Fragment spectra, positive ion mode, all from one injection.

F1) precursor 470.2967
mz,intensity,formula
87.0442,5,C4H7O2+
89.0598,11,C4H9O2+
99.0442,100,C5H7O2+
99.0805,16,C6H11O+
117.0547,5,C5H9O3+
133.0860,7,C6H13O3+
435.2597,22,C21H39O9+
453.2704,8,C21H41O10+
Annotation: Likely formula C21H40O10 ([M+NH4]+, ion C21H44NO10+). Estimated probability 0.96. Retention time: 6.0 min.

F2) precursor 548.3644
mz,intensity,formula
85.0650,12,C5H9O+
87.0442,56,C4H7O2+
89.0599,100,C4H9O2+
99.0442,6,C5H7O2+
99.0806,12,C6H11O+
103.0755,7,C5H11O2+
115.0755,8,C6H11O2+
131.0704,20,C6H11O3+
133.0861,82,C6H13O3+
173.1175,12,C9H17O3+
175.0966,14,C8H15O4+
177.1123,28,C8H17O4+
283.1755,9,C12H27O7+
339.2022,5,
Annotation: Likely formula C24H50O12 ([M+NH4]+, ion C24H54NO12+). Likely class: Organooxygen compounds. Estimated probability 0.91. Retention time: 6.1 min.
Chance of each structure for C24H50O12 [M+NH4]+: CCOCCOCCOCCOCCOCCOCCOCCOCCOCCOCCOCCO (in silico): 0.13; something else: 0.87

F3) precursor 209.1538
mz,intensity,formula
93.0700,20,C7H9+
99.0441,100,C5H7O2+
99.0805,20,C6H11O+
105.0700,23,C8H9+
109.0649,43,C7H9O+
109.1013,24,C8H13+
131.0856,42,C10H11+
133.1013,62,C10H13+
145.1013,47,C11H13+
151.1118,20,C10H15O+
163.1118,42,C11H15O+
173.1326,54,C13H17+
191.1067,69,
191.1429,24,C13H19O+
Annotation: Likely formula C13H20O2 ([M+H]+, ion C13H21O2+). Estimated probability 0.92. Retention time: 6.1 min.

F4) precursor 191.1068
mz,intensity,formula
91.0544,16,C7H7+
105.0700,49,C8H9+
107.0856,17,C8H11+
109.0649,83,C7H9O+
117.0699,16,C9H9+
119.0856,19,C9H11+
131.0857,51,C10H11+
133.1013,100,C10H13+
145.1013,91,C11H13+
147.1170,24,C11H15+
173.0597,39,
173.0961,19,C12H13O+
173.1326,41,
191.1063,95,C12H15O2+ (precursor)
Annotation: The ion is C12H15O2+. Estimated probability 1.00. May be an in-source fragment of F3. Retention time: 6.1 min.

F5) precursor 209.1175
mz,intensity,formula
93.0700,27,C7H9+
99.0442,100,C5H7O2+
99.0805,30,C6H11O+
109.0650,36,C7H9O+
109.1013,35,C8H13+
131.0857,39,C10H11+
133.1013,60,C10H13+
145.1013,37,C11H13+
151.1119,21,C10H15O+
153.0911,29,C9H13O2+
163.1119,34,C11H15O+
173.1327,50,
191.1068,56,C12H15O2+
191.1431,23,
Annotation: The ion is C12H17O3+. Estimated probability 0.99. Retention time: 6.1 min.

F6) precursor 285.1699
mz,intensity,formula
93.0699,28,C7H9+
95.0855,24,C7H11+
137.1326,100,C10H17+
139.0754,80,C8H11O2+
165.0912,89,C10H13O2+
193.0861,43,
195.1381,58,C12H19O2+
203.1434,34,C14H19O+
211.0966,97,C11H15O4+
221.1538,30,C14H21O2+
227.1279,51,C12H19O4+
241.1435,29,C13H21O4+
249.1486,27,C15H21O3+
267.1593,29,C15H23O4+
Annotation: The ion is C15H25O5+. Estimated probability 1.00. Retention time: 6.2 min.

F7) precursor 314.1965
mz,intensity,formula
81.0701,7,C6H9+
83.0857,8,C6H11+
97.1014,5,C7H13+
98.0966,9,C6H12N+
109.0651,4,C7H9O+
125.0964,4,C8H13O+
126.0915,100,C7H12NO+
140.1071,21,C8H14NO+
144.1021,40,C7H14NO2+
158.1181,7,C8H16NO2+
278.1754,8,C16H24NO3+
279.1234,6,
279.1545,5,
297.1339,4,
Annotation: The ion is C16H28NO5+. Estimated probability 0.97. Retention time: 6.2 min.

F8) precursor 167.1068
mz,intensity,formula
79.0544,18,C6H7+
81.0701,9,C6H9+
84.9598,8,
85.0285,24,C4H5O2+
93.0700,9,C7H9+
107.0856,100,C8H11+
109.0649,20,C7H9O+
117.0699,20,C9H9+
121.1013,5,C9H13+
135.0805,28,C9H11O+
149.0962,6,C10H13O+
167.1068,48,C10H15O2+ (precursor)
Annotation: Likely formula C10H14O2 ([M+H]+, ion C10H15O2+). Estimated probability 0.73. Retention time: 6.2 min.
Chance of each structure for C10H14O2 [M+H]+: methyl 3-cyclohexylprop-2-ynoate, COC(=O)C#CC1CCCCC1: 0.07; 3-methoxy-3a,4,5,6,7,7a-hexahydroinden-1-one, COC1=CC(=O)C2CCCCC12: 0.06; something else: 0.87

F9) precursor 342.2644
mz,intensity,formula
81.0701,9,C6H9+
84.0810,5,C5H10N+
95.0856,1,C7H11+
123.1169,22,C9H15+
140.1435,14,C9H18N+
203.1278,2,C10H19O4+
261.1488,2,
279.1595,1,
289.1437,2,
307.1546,2,
325.1646,2,
342.2644,100,C19H36NO4+ (precursor)
Annotation: The ion is C19H36NO4+. Likely class: Fatty Acyls. Estimated probability 1.00. Retention time: 6.3 min.

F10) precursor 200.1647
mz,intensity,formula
81.0701,100,C6H9+
85.0650,52,C5H9O+
91.0543,9,C7H7+
95.0856,96,C7H11+
99.0805,8,C6H11O+
105.0700,13,C8H9+
119.0857,15,C9H11+
121.1013,12,C9H13+
123.1169,16,C9H15+
137.1326,8,C10H17+
147.1170,56,C11H15+
165.1276,39,C11H17O+
183.1382,22,C11H19O2+
200.1647,14,C11H22NO2+ (precursor)
Annotation: The ion is C11H22NO2+. Estimated probability 0.96. Retention time: 6.3 min.

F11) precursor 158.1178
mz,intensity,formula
79.0544,4,C6H7+
81.0701,11,C6H9+
95.0856,100,C7H11+
97.0650,5,C6H9O+
97.1013,49,C7H13+
105.0700,5,C8H9+
112.1122,14,C7H14N+
122.0966,15,C8H12N+
123.0805,17,C8H11O+
140.1071,94,C8H14NO+
158.1177,35,C8H16NO2+ (precursor)
Annotation: Likely formula C8H15NO2 ([M+H]+, ion C8H16NO2+). Estimated probability 0.87. Retention time: 6.4 min.

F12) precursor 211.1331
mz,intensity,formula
95.0492,33,C6H7O+
95.0856,18,C7H11+
105.0336,59,C7H5O+
105.0700,15,C8H9+
107.0856,32,C8H11+
113.0598,21,C6H9O2+
119.0856,15,C9H11+
133.1013,15,C10H13+
135.0806,21,C9H11O+
135.1169,19,C10H15+
147.1170,19,C11H15+
149.0599,100,C9H9O2+
151.1119,35,C10H15O+
193.1226,19,C12H17O2+
Annotation: The ion is C12H19O3+. Estimated probability 1.00. Retention time: 6.4 min.

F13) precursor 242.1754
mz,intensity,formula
81.0701,18,C6H9+
95.0856,28,C7H11+
119.0857,18,C9H11+
123.0806,16,C8H11O+
133.1013,17,C10H13+
137.1326,14,C10H17+
161.1327,100,C12H17+
171.1170,25,C13H15+
179.1432,57,C12H19O+
189.1275,42,C13H17O+
207.1382,40,C13H19O2+
224.1647,13,C13H22NO2+
225.1487,29,C13H21O3+
242.1746,33,C13H24NO3+ (precursor)
Annotation: The ion is C13H24NO3+. Estimated probability 0.99. Retention time: 6.5 min.

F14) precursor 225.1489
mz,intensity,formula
95.0856,46,C7H11+
97.0649,89,C6H9O+
105.0701,60,C8H9+
107.0857,61,C8H11+
109.0650,49,C7H9O+
119.0857,54,C9H11+
121.1014,50,C9H13+
123.0806,47,C8H11O+
133.1014,48,C10H13+
147.1170,65,C11H15+
149.0963,92,C10H13O+
189.1276,46,C13H17O+
207.1383,100,C13H19O2+
225.1483,68,C13H21O3+ (precursor)
Annotation: The ion is C13H21O3+. Estimated probability 1.00. May be an in-source fragment of F13. Retention time: 6.5 min.

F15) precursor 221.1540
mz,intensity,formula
105.0699,35,C8H9+
107.0856,32,C8H11+
119.0857,37,C9H11+
133.1013,40,C10H13+
145.1012,29,C11H13+
159.1171,44,C12H15+
161.0964,44,C11H13O+
161.1326,58,C12H17+
175.1119,38,C12H15O+
179.1433,31,C12H19O+
185.1327,31,C14H17+
203.1070,29,
203.1432,86,C14H19O+
221.1536,100,C14H21O2+ (precursor)
Annotation: The ion is C14H21O2+. Estimated probability 0.99. Retention time: 6.5 min.

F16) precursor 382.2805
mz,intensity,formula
97.0649,20,C6H9O+
115.0755,100,C6H11O2+
117.0911,31,C6H13O2+
173.1174,6,C9H17O3+
175.1330,10,C9H19O3+
231.1593,7,
Annotation: Likely formula C18H36O7 ([M+NH4]+, ion C18H40NO7+). Likely class: Organooxygen compounds. Estimated probability 0.99. Retention time: 6.6 min.
Chance of each structure for C18H36O7 [M+NH4]+: CC(O)COC(C)COC(C)COC(C)COC(C)COCC1CO1 (in silico): 0.07; CC(O)COC(C)COCC(C)OCC(C)OCC1COC(C)(C)O1: 0.04; CC(=O)COCC(C)OCC(C)OCC(C)OCC(C)OCC(C)O (in silico): 0.03; something else: 0.86

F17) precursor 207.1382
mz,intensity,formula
97.1013,17,C7H13+
105.0701,12,C8H9+
107.0856,32,C8H11+
109.0649,20,C7H9O+
119.0857,14,C9H11+
121.1013,15,C9H13+
123.1169,18,C9H15+
147.1170,21,C11H15+
149.0963,48,C10H13O+
161.0962,29,C11H13O+
165.1275,23,C11H17O+
179.1431,18,C12H19O+
189.1275,53,C13H17O+
207.1381,100,C13H19O2+ (precursor)
Annotation: The ion is C13H19O2+. Estimated probability 1.00. Retention time: 6.6 min.

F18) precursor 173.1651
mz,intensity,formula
81.0701,4,C6H9+
95.0856,13,C7H11+
117.1023,100,C5H13N2O+
173.1650,94,C9H21N2O+ (precursor)
Annotation: Likely formula C9H20N2O ([M+H]+, ion C9H21N2O+). Estimated probability 0.88. Retention time: 6.6 min.

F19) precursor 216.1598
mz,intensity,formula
81.0701,9,C6H9+
93.0700,9,C7H9+
95.0856,5,C7H11+
97.0649,5,C6H9O+
97.1013,7,C7H13+
107.0857,5,C8H11+
111.1169,5,C8H15+
121.1013,42,C9H13+
138.1278,14,C9H16N+
139.1118,37,C9H15O+
149.0962,11,C10H13O+
156.1385,10,C9H18NO+
166.1228,9,C10H16NO+
184.1333,100,C10H18NO2+
Annotation: Likely formula C11H21NO3 ([M+H]+, ion C11H22NO3+). Likely class: Fatty Acyls. Estimated probability 1.00. Retention time: 6.6 min.

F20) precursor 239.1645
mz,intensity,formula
105.0700,20,C8H9+
107.0856,16,C8H11+
111.0806,17,C7H11O+
119.0857,22,C9H11+
121.1013,12,C9H13+
123.0805,12,C8H11O+
133.1012,12,C10H13+
146.0273,14,
153.0549,21,C8H9O3+
161.1327,65,C12H17+
179.1432,100,C12H19O+
203.1433,17,C14H19O+
221.1539,50,C14H21O2+
239.1660,21,C14H23O3+ (precursor)
Annotation: Likely formula C14H22O3 ([M+H]+, ion C14H23O3+). Estimated probability 0.72. Retention time: 6.6 min.

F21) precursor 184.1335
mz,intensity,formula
79.0545,16,C6H7+
81.0701,29,C6H9+
93.0700,39,C7H9+
95.0856,17,C7H11+
97.0648,19,C6H9O+
97.1013,32,C7H13+
107.0856,16,C8H11+
113.1074,15,
121.1013,100,C9H13+
138.1278,55,C9H16N+
139.1119,56,C9H15O+
149.0962,19,C10H13O+
156.1385,25,C9H18NO+
184.1333,95,C10H18NO2+ (precursor)
Annotation: The ion is C10H18NO2+. Estimated probability 1.00. Retention time: 6.6 min.

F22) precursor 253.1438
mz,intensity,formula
85.0650,56,C5H9O+
107.0856,56,C8H11+
119.0857,43,C9H11+
123.0805,52,C8H11O+
147.1169,40,C11H15+
151.0756,41,C9H11O2+
171.1169,45,C13H15+
175.1117,47,C12H15O+
189.1276,54,C13H17O+
197.0811,43,C10H13O4+
217.1232,60,C14H17O2+
235.1331,100,C14H19O3+
235.1692,65,
253.1416,62,C14H21O4+ (precursor)
Annotation: The ion is C14H21O4+. Estimated probability 1.00. Retention time: 6.6 min.

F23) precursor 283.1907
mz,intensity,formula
111.0807,8,C7H11O+
125.0963,27,C8H13O+
149.0964,8,C10H13O+
171.1168,20,C13H15+
187.1482,8,C14H19+
189.1275,15,C13H17O+
201.1641,10,C15H21+
205.1588,14,C14H21O+
211.1483,12,C16H19+
219.1746,29,C15H23O+
229.1590,33,C16H21O+
247.1695,27,C16H23O2+
265.1801,91,C16H25O3+
283.1907,100,C16H27O4+ (precursor)
Annotation: Likely formula C16H26O4 ([M+H]+, ion C16H27O4+). Estimated probability 0.95. Retention time: 6.6 min.

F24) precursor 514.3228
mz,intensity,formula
89.0598,16,C4H9O2+
99.0441,33,C5H7O2+
125.0962,5,C8H13O+
133.0860,13,C6H13O3+
143.1068,5,C8H15O2+
215.1281,100,C11H19O4+
259.1543,13,C13H23O5+
303.1805,10,
347.2069,5,
479.2856,8,C23H43O10+
Annotation: Likely formula C23H44O11 ([M+NH4]+, ion C23H48NO11+). Estimated probability 0.96. Retention time: 6.7 min.

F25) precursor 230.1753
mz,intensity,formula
81.0700,6,C6H9+
83.0856,8,C6H11+
93.0699,6,C7H9+
107.0855,5,C8H11+
149.1325,22,C11H17+
166.1590,28,C11H20N+
167.1430,10,C11H19O+
184.1696,8,C11H22NO+
194.1539,13,C12H20NO+
212.1644,100,C12H22NO2+
Annotation: Likely formula C12H23NO3 ([M+H]+, ion C12H24NO3+). Likely class: Fatty Acyls. Estimated probability 0.98. Retention time: 6.7 min.
Chance of each structure for C12H23NO3 [M+H]+: 12-amino-12-oxododecanoic acid, NC(=O)CCCCCCCCCCC(=O)O (in silico): 0.21; something else: 0.79

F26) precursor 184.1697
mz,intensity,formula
81.0701,23,C6H9+
83.0858,56,C6H11+
93.0700,29,C7H9+
95.0856,21,C7H11+
97.0649,28,C6H9O+
100.0758,24,C5H10NO+
107.0856,26,C8H11+
111.0805,21,C7H11O+
113.1074,17,
114.0915,23,C6H12NO+
121.1013,33,C9H13+
149.1327,89,C11H17+
167.1433,56,C11H19O+
184.1697,100,C11H22NO+ (precursor)
Annotation: The ion is C11H22NO+. Estimated probability 1.00. Retention time: 6.7 min.

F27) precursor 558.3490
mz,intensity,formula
81.0701,10,C6H9+
87.0442,12,C4H7O2+
89.0598,70,C4H9O2+
99.0441,100,C5H7O2+
99.0805,24,C6H11O+
117.0547,7,C5H9O3+
133.0860,48,C6H13O3+
143.1068,9,C8H15O2+
177.1123,13,C8H17O4+
187.1330,6,C10H19O3+
303.1805,10,C15H27O6+
347.2067,8,
391.2333,5,
541.3220,11,C25H49O12+
Annotation: Likely formula C25H48O12 ([M+NH4]+, ion C25H52NO12+). Estimated probability 0.99. Retention time: 6.7 min.

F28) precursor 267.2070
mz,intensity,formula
96.0808,24,C6H10N+
109.1013,7,C8H13+
114.0915,14,C6H12NO+
119.0856,7,C9H11+
126.0914,5,C7H12NO+
137.0963,57,C9H13O+
250.1805,100,C15H24NO2+
267.2070,35,C15H27N2O2+ (precursor)
Annotation: The ion is C15H27N2O2+. Estimated probability 0.99. Retention time: 6.7 min.

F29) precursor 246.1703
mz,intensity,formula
81.0702,16,C6H9+
95.0857,13,C7H11+
99.0806,21,C6H11O+
107.0857,12,C8H11+
109.1012,44,C8H13+
123.1169,20,C9H15+
137.0963,11,C9H13O+
154.1228,100,C9H16NO+
169.0859,12,C9H13O3+
169.1228,11,C10H17O2+
211.1331,18,C12H19O3+
228.1597,25,C12H22NO3+
229.1436,24,C12H21O4+
246.1700,49,C12H24NO4+ (precursor)
Annotation: The ion is C12H24NO4+. Estimated probability 1.00. Retention time: 6.8 min.

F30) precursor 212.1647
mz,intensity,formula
79.0545,21,C6H7+
81.0701,68,C6H9+
83.0857,32,C6H11+
93.0700,66,C7H9+
95.0856,28,C7H11+
97.0649,23,C6H9O+
107.0856,33,C8H11+
111.0806,20,C7H11O+
135.1169,39,C10H15+
149.1327,100,C11H17+
159.1171,67,C12H15+
166.1592,59,C11H20N+
177.1276,37,C12H17O+
212.1655,94,C12H22NO2+ (precursor)
Annotation: The ion is C12H22NO2+. Estimated probability 1.00. Retention time: 6.8 min.

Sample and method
Source given for the study: environmental samples
Mass spectrometer: Q Exactive
Preparation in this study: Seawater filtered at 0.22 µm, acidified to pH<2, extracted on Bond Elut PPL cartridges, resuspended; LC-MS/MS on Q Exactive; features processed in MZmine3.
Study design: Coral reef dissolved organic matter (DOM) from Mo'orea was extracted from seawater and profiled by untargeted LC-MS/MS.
Method: Q Exactive LC-MS/MS, PPL extract
Material: seawater DOM (PPL extract)
Setting: coral reef, Mo'orea
Study: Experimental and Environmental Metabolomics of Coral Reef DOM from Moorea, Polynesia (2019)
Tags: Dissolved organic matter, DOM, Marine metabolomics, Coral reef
